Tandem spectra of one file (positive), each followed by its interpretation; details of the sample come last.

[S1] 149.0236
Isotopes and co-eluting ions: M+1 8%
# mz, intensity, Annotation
93.0335, 282, C6H5O+
121.0285, 2440, C7H5O2+
121.0396, 468, 
149.0235, 9999, precursor
Call: Composition C8H5O3+; not identified further. Estimated probability 1.00. RT 11.3 min. CE 30.

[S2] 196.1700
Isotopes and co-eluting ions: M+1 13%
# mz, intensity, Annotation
81.0703, 70, C6H9+
84.0447, 89, C4H6NO+
95.0857, 78, C7H11+
196.1699, 9999, precursor
Call: Composition C12H22NO+; not identified further. Estimated probability 1.00. RT 11.3 min. CE 30.

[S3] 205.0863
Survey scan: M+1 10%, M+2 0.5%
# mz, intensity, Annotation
149.0235, 9999, C8H5O3+
Call: Composition C12H13O3+; not identified further. Estimated probability 0.96. RT 11.3 min. CE 30.

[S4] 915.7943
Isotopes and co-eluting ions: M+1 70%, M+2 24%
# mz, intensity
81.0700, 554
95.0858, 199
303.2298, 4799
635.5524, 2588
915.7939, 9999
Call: No confident match or formula. RT 11.3 min. CE 30.

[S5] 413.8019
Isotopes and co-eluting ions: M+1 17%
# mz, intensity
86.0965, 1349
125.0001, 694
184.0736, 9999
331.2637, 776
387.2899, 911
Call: No confident match or formula. RT 11.3 min. CE 30.

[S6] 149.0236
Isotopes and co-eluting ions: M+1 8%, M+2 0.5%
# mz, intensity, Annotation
93.0335, 259, C6H5O+
111.0441, 135, 
121.0285, 2505, C7H5O2+
121.0396, 580, 
149.0236, 9999, precursor
Call: Composition C8H5O3+; not identified further. Estimated probability 1.00. RT 11.3 min. CE 30.

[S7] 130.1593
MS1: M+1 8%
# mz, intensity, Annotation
74.0965, 880, C4H12N+
88.1122, 5004, C5H14N+
130.1592, 9999, precursor
Call: Composition C8H20N+; not identified further. Estimated probability 1.00. RT 11.3 min. CE 30.

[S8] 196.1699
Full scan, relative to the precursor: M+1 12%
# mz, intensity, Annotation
81.0699, 64, C6H9+
84.0446, 83, C4H6NO+
95.0858, 79, C7H11+
196.1698, 9999, precursor
Call: Composition C12H22NO+; not identified further. Estimated probability 1.00. RT 11.3 min. CE 30.

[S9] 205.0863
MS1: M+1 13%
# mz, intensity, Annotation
149.0235, 9999, C8H5O3+
Call: Composition C12H13O3+; not identified further. Estimated probability 0.97. RT 11.3 min. CE 30.

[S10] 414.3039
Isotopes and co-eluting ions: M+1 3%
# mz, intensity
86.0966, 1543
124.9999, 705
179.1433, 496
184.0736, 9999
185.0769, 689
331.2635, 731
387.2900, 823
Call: Not annotated. RT 11.3 min. CE 30.

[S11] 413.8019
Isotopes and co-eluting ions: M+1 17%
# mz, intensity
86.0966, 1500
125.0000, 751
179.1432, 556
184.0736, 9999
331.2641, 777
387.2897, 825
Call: No annotation. RT 11.3 min. CE 30.

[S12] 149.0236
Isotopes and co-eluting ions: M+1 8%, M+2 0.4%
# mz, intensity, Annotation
93.0335, 244, C6H5O+
121.0285, 2424, C7H5O2+
121.0396, 522, 
149.0236, 9999, precursor
Call: Composition C8H5O3+; not identified further. Estimated probability 1.00. RT 11.4 min. CE 30.

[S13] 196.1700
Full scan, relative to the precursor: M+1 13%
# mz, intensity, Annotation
81.0699, 72, C6H9+
84.0443, 82, C4H6NO+
95.0859, 82, C7H11+
196.1699, 9999, precursor
Call: Composition C12H22NO+; not identified further. Estimated probability 1.00. RT 11.4 min. CE 30.

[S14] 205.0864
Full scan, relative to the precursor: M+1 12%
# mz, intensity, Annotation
149.0235, 9999, C8H5O3+
Call: Composition C12H13O3+; not identified further. Estimated probability 0.97. RT 11.4 min. CE 30.

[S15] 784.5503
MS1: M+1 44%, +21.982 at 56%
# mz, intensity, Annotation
71.0857, 887, C5H11+
81.0699, 1017, C6H9+
95.0858, 1066, C7H11+
109.1014, 757, C8H13+
119.0859, 604, C9H11+
133.1016, 718, C10H13+
175.1485, 1783, C13H19+
179.1438, 673, C12H19O+
289.2171, 873, C19H29O2+
331.2636, 5312, C22H35O2+
369.2807, 722, 
387.2896, 6381, C25H39O3+
643.5304, 9999, C41H71O5+
741.5131, 623, 
Call: Composition C43H79NO9P+; not identified further. Estimated probability 0.98. RT 11.4 min. CE 30.

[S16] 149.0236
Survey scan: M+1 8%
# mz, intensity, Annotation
93.0336, 381, C6H5O+
111.0443, 133, 
121.0285, 2264, C7H5O2+
121.0395, 527, 
149.0236, 9999, precursor
Call: Composition C8H5O3+; not identified further. Estimated probability 1.00. RT 11.4 min. CE 30.

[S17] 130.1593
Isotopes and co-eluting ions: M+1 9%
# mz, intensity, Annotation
74.0965, 1178, C4H12N+
88.1122, 5214, C5H14N+
130.1592, 9999, precursor
Call: Composition C8H20N+; not identified further. Estimated probability 1.00. RT 11.4 min. CE 30.

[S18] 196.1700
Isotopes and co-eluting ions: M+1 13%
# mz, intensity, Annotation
81.0699, 56, C6H9+
84.0446, 72, C4H6NO+
95.0855, 93, C7H11+
196.1699, 9999, precursor
Call: Composition C12H22NO+; not identified further. Estimated probability 1.00. RT 11.4 min. CE 30.

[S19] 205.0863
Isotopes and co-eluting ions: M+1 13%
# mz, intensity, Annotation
149.0235, 9999, C8H5O3+
Call: Composition C12H13O3+; not identified further. Estimated probability 0.97. RT 11.4 min. CE 30.

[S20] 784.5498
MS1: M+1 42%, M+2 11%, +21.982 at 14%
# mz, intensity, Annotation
71.0857, 721, C5H11+
81.0700, 813, C6H9+
95.0857, 933, C7H11+
109.1013, 554, C8H13+
119.0856, 577, C9H11+
133.1013, 588, C10H13+
175.1484, 1503, C13H19+
179.1434, 626, C12H19O+
205.1592, 551, C14H21O+
289.2167, 739, C19H29O2+
331.2634, 4765, C22H35O2+
369.2791, 638, C25H37O2+
387.2896, 6025, C25H39O3+
643.5303, 9999, C41H71O5+
Call: Composition C43H79NO9P+; not identified further. Estimated probability 0.98. RT 11.4 min. CE 30.

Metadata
Species: Arabidopsis thaliana
MS platform: Thermo Q Exactive HF hybrid Orbitrap
Sample: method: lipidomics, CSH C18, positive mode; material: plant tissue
Data set: Arabidopsis Nit1 knockout metabolomics
Accession: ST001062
